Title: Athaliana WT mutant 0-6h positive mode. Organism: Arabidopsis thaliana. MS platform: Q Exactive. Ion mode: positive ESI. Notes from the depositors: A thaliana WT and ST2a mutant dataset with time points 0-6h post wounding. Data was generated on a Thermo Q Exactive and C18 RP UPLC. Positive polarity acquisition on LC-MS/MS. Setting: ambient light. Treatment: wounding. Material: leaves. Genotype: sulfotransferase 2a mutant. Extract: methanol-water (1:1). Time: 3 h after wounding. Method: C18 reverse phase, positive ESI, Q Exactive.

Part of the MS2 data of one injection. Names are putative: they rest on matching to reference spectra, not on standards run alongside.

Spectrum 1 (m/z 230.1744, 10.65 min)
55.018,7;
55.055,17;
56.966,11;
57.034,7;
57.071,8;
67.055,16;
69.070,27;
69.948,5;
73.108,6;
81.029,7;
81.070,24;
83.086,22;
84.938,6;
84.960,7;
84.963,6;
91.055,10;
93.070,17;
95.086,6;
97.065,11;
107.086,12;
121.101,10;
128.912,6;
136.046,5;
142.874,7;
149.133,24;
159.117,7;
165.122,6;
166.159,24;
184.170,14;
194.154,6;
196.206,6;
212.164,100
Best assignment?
Ion C12H24NO3+, likely [M+H]+ of C12H23NO3; structure open. Estimated probability 0.93.
Peak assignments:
  55.018 = C3H3O+
  55.055 = C4H7+
  57.034 = C3H5O+
  57.071 = C4H9+
  67.055 = C5H7+
  69.070 = C5H9+
  81.070 = C6H9+
  83.086 = C6H11+
  91.055 = C7H7+
  93.070 = C7H9+
  95.086 = C7H11+
  97.065 = C6H9O+
  107.086 = C8H11+
  121.101 = C9H13+
  149.133 = C11H17+ (loss of CH7NO3)
  159.117 = C12H15+ (loss of H9NO3)
  166.159 = C11H20N+ (loss of CH2O2 + H2O)
  184.170 = C11H22NO+ (loss of CH2O2)
  194.154 = C12H20NO+ (loss of 2 H2O)
  212.164 = C12H22NO2+ (loss of H2O)

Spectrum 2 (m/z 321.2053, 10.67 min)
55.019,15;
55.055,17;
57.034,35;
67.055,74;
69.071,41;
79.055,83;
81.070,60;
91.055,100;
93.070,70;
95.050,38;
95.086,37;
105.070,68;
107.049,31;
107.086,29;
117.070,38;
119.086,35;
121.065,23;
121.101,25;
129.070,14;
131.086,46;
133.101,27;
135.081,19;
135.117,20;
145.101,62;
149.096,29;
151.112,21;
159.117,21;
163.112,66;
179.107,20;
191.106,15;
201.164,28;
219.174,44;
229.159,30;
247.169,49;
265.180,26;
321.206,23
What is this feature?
The ion is C19H29O4+. Estimated probability 1.00.
Peak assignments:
  55.019 = C3H3O+
  55.055 = C4H7+
  57.034 = C3H5O+
  67.055 = C5H7+
  69.071 = C5H9+
  79.055 = C6H7+
  81.070 = C6H9+
  91.055 = C7H7+
  93.070 = C7H9+
  95.050 = C6H7O+
  95.086 = C7H11+
  105.070 = C8H9+
  107.049 = C7H7O+
  107.086 = C8H11+
  117.070 = C9H9+
  119.086 = C9H11+
  121.065 = C8H9O+
  121.101 = C9H13+
  129.070 = C10H9+
  131.086 = C10H11+
  133.101 = C10H13+
  135.081 = C9H11O+
  135.117 = C10H15+
  145.101 = C11H13+
  149.096 = C10H13O+
  151.112 = C10H15O+
  159.117 = C12H15+
  163.112 = C11H15O+
  179.107 = C11H15O2+
  191.106 = C12H15O2+
  201.164 = C15H21+
  219.174 = C15H23O+
  229.159 = C16H21O+ (loss of C3H8O3)
  321.206 = precursor

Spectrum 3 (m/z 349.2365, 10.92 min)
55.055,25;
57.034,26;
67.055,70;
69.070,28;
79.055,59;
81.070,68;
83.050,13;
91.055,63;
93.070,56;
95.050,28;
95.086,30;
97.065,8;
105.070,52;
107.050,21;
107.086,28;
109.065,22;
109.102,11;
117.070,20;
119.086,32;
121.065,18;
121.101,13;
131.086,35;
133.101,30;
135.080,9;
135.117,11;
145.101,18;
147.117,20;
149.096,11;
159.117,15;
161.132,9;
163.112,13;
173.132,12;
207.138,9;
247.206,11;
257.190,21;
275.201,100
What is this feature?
The ion is C21H33O4+. Estimated probability 1.00.
Peak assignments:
  55.055 = C4H7+
  57.034 = C3H5O+
  67.055 = C5H7+
  69.070 = C5H9+
  79.055 = C6H7+
  81.070 = C6H9+
  83.050 = C5H7O+
  91.055 = C7H7+
  93.070 = C7H9+
  95.050 = C6H7O+
  95.086 = C7H11+
  97.065 = C6H9O+
  105.070 = C8H9+
  107.050 = C7H7O+
  107.086 = C8H11+
  109.065 = C7H9O+
  109.102 = C8H13+
  117.070 = C9H9+
  119.086 = C9H11+
  121.065 = C8H9O+
  121.101 = C9H13+
  131.086 = C10H11+
  133.101 = C10H13+
  135.080 = C9H11O+
  135.117 = C10H15+
  145.101 = C11H13+
  147.117 = C11H15+
  149.096 = C10H13O+
  159.117 = C12H15+
  161.132 = C12H17+
  163.112 = C11H15O+
  173.132 = C13H17+
  207.138 = C13H19O2+
  247.206 = C17H27O+
  275.201 = C18H27O2+ (loss of C3H6O2)
Structure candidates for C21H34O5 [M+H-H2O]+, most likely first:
  CCC=CCC1C(=O)C=CC1CCCCCCCC(=O)OCC(O)CO (0.21)
  other (0.79)

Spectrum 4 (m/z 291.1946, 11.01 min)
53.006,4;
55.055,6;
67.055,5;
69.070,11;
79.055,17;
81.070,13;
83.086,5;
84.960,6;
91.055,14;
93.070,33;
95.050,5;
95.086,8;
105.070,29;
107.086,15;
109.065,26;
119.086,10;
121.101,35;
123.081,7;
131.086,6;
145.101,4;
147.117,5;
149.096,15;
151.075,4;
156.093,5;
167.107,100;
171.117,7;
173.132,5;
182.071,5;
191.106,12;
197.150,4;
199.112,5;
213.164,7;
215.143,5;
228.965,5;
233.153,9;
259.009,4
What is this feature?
The ion is C18H27O3+. Estimated probability 1.00.
Peak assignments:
  55.055 = C4H7+
  67.055 = C5H7+
  69.070 = C5H9+
  79.055 = C6H7+
  81.070 = C6H9+
  83.086 = C6H11+
  91.055 = C7H7+
  93.070 = C7H9+
  95.050 = C6H7O+
  95.086 = C7H11+
  105.070 = C8H9+
  107.086 = C8H11+
  109.065 = C7H9O+
  119.086 = C9H11+
  121.101 = C9H13+
  123.081 = C8H11O+
  131.086 = C10H11+
  145.101 = C11H13+
  147.117 = C11H15+
  149.096 = C10H13O+
  151.075 = C9H11O2+
  167.107 = C10H15O2+
  171.117 = C13H15+
  173.132 = C13H17+
  213.164 = C16H21+ (loss of C2H6O3)
  215.143 = C15H19O+ (loss of C3H8O2)

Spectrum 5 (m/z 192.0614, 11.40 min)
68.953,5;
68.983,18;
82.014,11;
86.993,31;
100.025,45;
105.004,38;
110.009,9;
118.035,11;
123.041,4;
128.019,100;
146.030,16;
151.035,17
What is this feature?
No annotation.

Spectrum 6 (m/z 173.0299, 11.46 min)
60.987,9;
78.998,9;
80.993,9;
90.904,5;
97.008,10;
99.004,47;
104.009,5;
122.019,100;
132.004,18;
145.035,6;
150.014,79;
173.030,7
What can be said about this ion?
Not annotated.

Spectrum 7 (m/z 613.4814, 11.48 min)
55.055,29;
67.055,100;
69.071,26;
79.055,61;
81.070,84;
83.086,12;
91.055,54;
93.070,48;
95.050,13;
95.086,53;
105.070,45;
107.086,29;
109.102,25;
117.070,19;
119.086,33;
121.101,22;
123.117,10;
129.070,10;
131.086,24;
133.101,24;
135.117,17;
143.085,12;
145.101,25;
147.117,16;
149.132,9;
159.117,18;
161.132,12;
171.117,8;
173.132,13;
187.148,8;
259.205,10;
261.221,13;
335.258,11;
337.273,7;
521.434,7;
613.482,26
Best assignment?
Ion C39H65O5+, likely [M+H]+ of C39H64O5; structure open. Estimated probability 0.98.
Peak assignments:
  55.055 = C4H7+
  67.055 = C5H7+
  69.071 = C5H9+
  79.055 = C6H7+
  81.070 = C6H9+
  83.086 = C6H11+
  91.055 = C7H7+
  93.070 = C7H9+
  95.050 = C6H7O+
  95.086 = C7H11+
  105.070 = C8H9+
  107.086 = C8H11+
  109.102 = C8H13+
  117.070 = C9H9+
  119.086 = C9H11+
  121.101 = C9H13+
  123.117 = C9H15+
  129.070 = C10H9+
  131.086 = C10H11+
  133.101 = C10H13+
  135.117 = C10H15+
  143.085 = C11H11+
  145.101 = C11H13+
  147.117 = C11H15+
  149.132 = C11H17+
  159.117 = C12H15+
  161.132 = C12H17+
  171.117 = C13H15+
  173.132 = C13H17+
  187.148 = C14H19+
  613.482 = precursor

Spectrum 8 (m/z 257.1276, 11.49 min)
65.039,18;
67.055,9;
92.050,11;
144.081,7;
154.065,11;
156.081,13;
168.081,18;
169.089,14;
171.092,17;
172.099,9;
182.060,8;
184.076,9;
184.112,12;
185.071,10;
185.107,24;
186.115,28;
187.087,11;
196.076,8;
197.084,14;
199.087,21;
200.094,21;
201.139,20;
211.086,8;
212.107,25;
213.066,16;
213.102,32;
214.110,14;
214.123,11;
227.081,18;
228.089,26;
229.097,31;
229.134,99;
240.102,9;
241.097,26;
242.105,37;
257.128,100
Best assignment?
Best ion formula, uncertain: C15H17N2O2+. Estimated probability 0.77.
Peak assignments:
  65.039 = C5H5+
  67.055 = C5H7+
  92.050 = C6H6N+
  144.081 = C10H10N+
  154.065 = C11H8N+
  156.081 = C11H10N+
  168.081 = C12H10N+ (loss of C3H7NO2)
  169.089 = C12H11N+•
  171.092 = C11H11N2+ (loss of C4H6O2)
  182.060 = C12H8NO+ (loss of C3H9NO)
  184.076 = C12H10NO+ (loss of C3H7NO)
  184.112 = C13H14N+ (loss of C2H3NO2)
  185.071 = C11H9N2O+ (loss of C4H8O)
  185.107 = C12H13N2+ (loss of C3H4O2)
  186.115 = C12H14N2+•
  187.087 = C11H11N2O+ (loss of C4H6O)
  196.076 = C13H10NO+ (loss of C2H7NO)
  197.084 = C13H11NO+•
  199.087 = C12H11N2O+ (loss of C3H6O)
  200.094 = C12H12N2O+•
  201.139 = C13H17N2+ (loss of C2O2)
  211.086 = C13H11N2O+ (loss of C2H6O)
  212.107 = C14H14NO+ (loss of CH3NO)
  213.066 = C12H9N2O2+ (loss of C3H8)
  213.102 = C13H13N2O+ (loss of C2H4O)
  214.110 = C13H14N2O+•
  214.123 = C14H16NO+ (loss of HNCO)
  227.081 = C13H11N2O2+ (loss of C2H6)
  228.089 = C13H12N2O2+•
  229.097 = C13H13N2O2+ (loss of C2H4)
  229.134 = C14H17N2O+ (loss of CO)
  240.102 = C15H14NO2+ (loss of NH3)
  241.097 = C14H13N2O2+ (loss of CH4)
  242.105 = C14H14N2O2+•
  257.128 = precursor

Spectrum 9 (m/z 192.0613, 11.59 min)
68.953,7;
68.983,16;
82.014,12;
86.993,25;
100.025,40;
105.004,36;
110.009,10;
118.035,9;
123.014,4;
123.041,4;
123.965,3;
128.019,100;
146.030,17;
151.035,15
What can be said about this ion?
No confident match or formula.

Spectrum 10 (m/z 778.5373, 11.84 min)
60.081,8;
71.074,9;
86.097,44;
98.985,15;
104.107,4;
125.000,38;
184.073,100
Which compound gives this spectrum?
PC 36:6, C44H76NO8P, [M+H]+; phosphatidylcholine by its class-specific fragments.
Peak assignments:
  60.081 = C3H10N+
  86.097 = C5H12N+
  98.985 = H4O4P+
  125.000 = C2H6O4P+
  184.073 = C5H15NO4P+

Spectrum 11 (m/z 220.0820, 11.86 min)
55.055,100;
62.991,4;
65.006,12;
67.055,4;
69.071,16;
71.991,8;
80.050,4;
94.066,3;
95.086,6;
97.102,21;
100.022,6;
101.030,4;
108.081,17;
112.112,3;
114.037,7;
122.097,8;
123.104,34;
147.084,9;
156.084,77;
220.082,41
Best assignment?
Neutral formula C9H17NOS2 ([M+H]+); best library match 7-Methylsulfinylheptyl isothiocyanate, SMILES CS(=O)CCCCCCCN=C=S. Isomers are not excluded.
Peak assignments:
  55.055 = C4H7+
  65.006 = CH5OS+
  69.071 = C5H9+
  71.991 = C2H2NS+
  80.050 = C5H6N+
  95.086 = C7H11+
  97.102 = C7H13+
  100.022 = C4H6NS+
  108.081 = C7H10N+
  112.112 = C7H14N+
  114.037 = C5H8NS+
  122.097 = C8H12N+ (loss of CH6OS2)
  147.084 = C7H15OS+ (loss of C2H3NS)
  156.084 = C8H14NS+ (loss of CH4OS)
  220.082 = precursor

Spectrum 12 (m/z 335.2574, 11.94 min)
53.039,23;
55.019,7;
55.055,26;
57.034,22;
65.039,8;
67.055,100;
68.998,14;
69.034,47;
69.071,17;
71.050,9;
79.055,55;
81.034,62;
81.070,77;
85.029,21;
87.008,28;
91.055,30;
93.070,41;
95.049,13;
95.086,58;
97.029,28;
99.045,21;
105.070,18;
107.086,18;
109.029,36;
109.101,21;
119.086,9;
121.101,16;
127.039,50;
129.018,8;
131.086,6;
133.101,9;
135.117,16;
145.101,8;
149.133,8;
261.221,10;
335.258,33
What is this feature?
The ion is C21H35O3+. Estimated probability 0.98.
Peak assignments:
  53.039 = C4H5+
  55.019 = C3H3O+
  55.055 = C4H7+
  57.034 = C3H5O+
  65.039 = C5H5+
  67.055 = C5H7+
  68.998 = C3HO2+
  69.034 = C4H5O+
  69.071 = C5H9+
  71.050 = C4H7O+
  79.055 = C6H7+
  81.034 = C5H5O+
  81.070 = C6H9+
  85.029 = C4H5O2+
  87.008 = C3H3O3+
  91.055 = C7H7+
  93.070 = C7H9+
  95.049 = C6H7O+
  95.086 = C7H11+
  97.029 = C5H5O2+
  99.045 = C5H7O2+
  105.070 = C8H9+
  107.086 = C8H11+
  109.029 = C6H5O2+
  109.101 = C8H13+
  119.086 = C9H11+
  121.101 = C9H13+
  127.039 = C6H7O3+
  131.086 = C10H11+
  133.101 = C10H13+
  135.117 = C10H15+
  145.101 = C11H13+
  149.133 = C11H17+
  335.258 = precursor

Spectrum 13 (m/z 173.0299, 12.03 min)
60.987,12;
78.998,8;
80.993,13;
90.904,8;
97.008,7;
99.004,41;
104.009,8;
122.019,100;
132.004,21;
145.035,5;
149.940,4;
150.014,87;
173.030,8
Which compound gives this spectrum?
Unknown.

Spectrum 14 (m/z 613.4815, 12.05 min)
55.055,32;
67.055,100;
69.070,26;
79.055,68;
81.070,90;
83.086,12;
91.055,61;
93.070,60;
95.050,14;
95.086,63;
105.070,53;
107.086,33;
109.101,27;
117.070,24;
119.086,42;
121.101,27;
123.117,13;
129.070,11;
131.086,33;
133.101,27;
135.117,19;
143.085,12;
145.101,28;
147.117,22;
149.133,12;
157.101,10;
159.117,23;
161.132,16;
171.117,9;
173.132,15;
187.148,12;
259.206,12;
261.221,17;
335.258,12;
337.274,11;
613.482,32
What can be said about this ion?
Ion C39H65O5+, likely [M+H]+ of C39H64O5; structure open. Likely class: Glycerolipids. Estimated probability 0.98.
Peak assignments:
  55.055 = C4H7+
  67.055 = C5H7+
  69.070 = C5H9+
  79.055 = C6H7+
  81.070 = C6H9+
  83.086 = C6H11+
  91.055 = C7H7+
  93.070 = C7H9+
  95.050 = C6H7O+
  95.086 = C7H11+
  105.070 = C8H9+
  107.086 = C8H11+
  109.101 = C8H13+
  117.070 = C9H9+
  119.086 = C9H11+
  121.101 = C9H13+
  123.117 = C9H15+
  129.070 = C10H9+
  131.086 = C10H11+
  133.101 = C10H13+
  135.117 = C10H15+
  143.085 = C11H11+
  145.101 = C11H13+
  147.117 = C11H15+
  149.133 = C11H17+
  157.101 = C12H13+
  159.117 = C12H15+
  161.132 = C12H17+
  171.117 = C13H15+
  173.132 = C13H17+
  187.148 = C14H19+
  259.206 = C18H27O+
  337.274 = C21H37O3+
  613.482 = precursor

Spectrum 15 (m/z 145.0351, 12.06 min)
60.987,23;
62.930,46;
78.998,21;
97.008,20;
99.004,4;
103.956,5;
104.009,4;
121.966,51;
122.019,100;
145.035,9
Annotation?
Not annotated.

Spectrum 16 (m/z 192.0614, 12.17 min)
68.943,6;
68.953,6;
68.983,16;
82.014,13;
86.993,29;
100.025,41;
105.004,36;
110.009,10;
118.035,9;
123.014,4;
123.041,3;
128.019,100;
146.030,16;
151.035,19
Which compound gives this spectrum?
No annotation.

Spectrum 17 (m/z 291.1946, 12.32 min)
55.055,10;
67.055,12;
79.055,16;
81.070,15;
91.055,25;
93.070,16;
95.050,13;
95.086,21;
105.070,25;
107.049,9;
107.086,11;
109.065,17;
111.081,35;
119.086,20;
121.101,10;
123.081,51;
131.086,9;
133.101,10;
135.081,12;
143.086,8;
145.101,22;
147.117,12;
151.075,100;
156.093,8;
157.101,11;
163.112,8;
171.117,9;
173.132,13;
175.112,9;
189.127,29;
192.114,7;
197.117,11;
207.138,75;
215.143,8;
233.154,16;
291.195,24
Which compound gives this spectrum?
The ion is C18H27O3+. Estimated probability 0.99.
Peak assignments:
  55.055 = C4H7+
  67.055 = C5H7+
  79.055 = C6H7+
  81.070 = C6H9+
  91.055 = C7H7+
  93.070 = C7H9+
  95.050 = C6H7O+
  95.086 = C7H11+
  105.070 = C8H9+
  107.049 = C7H7O+
  107.086 = C8H11+
  109.065 = C7H9O+
  111.081 = C7H11O+
  119.086 = C9H11+
  121.101 = C9H13+
  123.081 = C8H11O+
  131.086 = C10H11+
  133.101 = C10H13+
  135.081 = C9H11O+
  143.086 = C11H11+
  145.101 = C11H13+
  147.117 = C11H15+
  151.075 = C9H11O2+
  157.101 = C12H13+
  163.112 = C11H15O+
  171.117 = C13H15+
  173.132 = C13H17+
  175.112 = C12H15O+
  189.127 = C13H17O+
  197.117 = C11H17O3+ (loss of C7H10)
  207.138 = C13H19O2+ (loss of C5H8O)
  215.143 = C15H19O+ (loss of C3H8O2)
  233.154 = C15H21O2+ (loss of C3H6O)
  291.195 = precursor

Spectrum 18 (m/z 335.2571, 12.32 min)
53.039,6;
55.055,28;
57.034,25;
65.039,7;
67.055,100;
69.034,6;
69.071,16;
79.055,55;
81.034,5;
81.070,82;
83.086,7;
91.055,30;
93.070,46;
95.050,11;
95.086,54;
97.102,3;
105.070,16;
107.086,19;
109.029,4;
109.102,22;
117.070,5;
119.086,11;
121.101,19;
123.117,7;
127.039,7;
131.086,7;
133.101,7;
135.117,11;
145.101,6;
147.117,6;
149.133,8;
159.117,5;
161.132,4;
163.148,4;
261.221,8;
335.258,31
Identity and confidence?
The ion is C21H35O3+. Estimated probability 1.00.
Peak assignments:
  53.039 = C4H5+
  55.055 = C4H7+
  57.034 = C3H5O+
  65.039 = C5H5+
  67.055 = C5H7+
  69.034 = C4H5O+
  69.071 = C5H9+
  79.055 = C6H7+
  81.034 = C5H5O+
  81.070 = C6H9+
  83.086 = C6H11+
  91.055 = C7H7+
  93.070 = C7H9+
  95.050 = C6H7O+
  95.086 = C7H11+
  105.070 = C8H9+
  107.086 = C8H11+
  109.102 = C8H13+
  117.070 = C9H9+
  119.086 = C9H11+
  121.101 = C9H13+
  123.117 = C9H15+
  127.039 = C6H7O3+
  131.086 = C10H11+
  133.101 = C10H13+
  135.117 = C10H15+
  145.101 = C11H13+
  147.117 = C11H15+
  149.133 = C11H17+
  159.117 = C12H15+
  335.258 = precursor
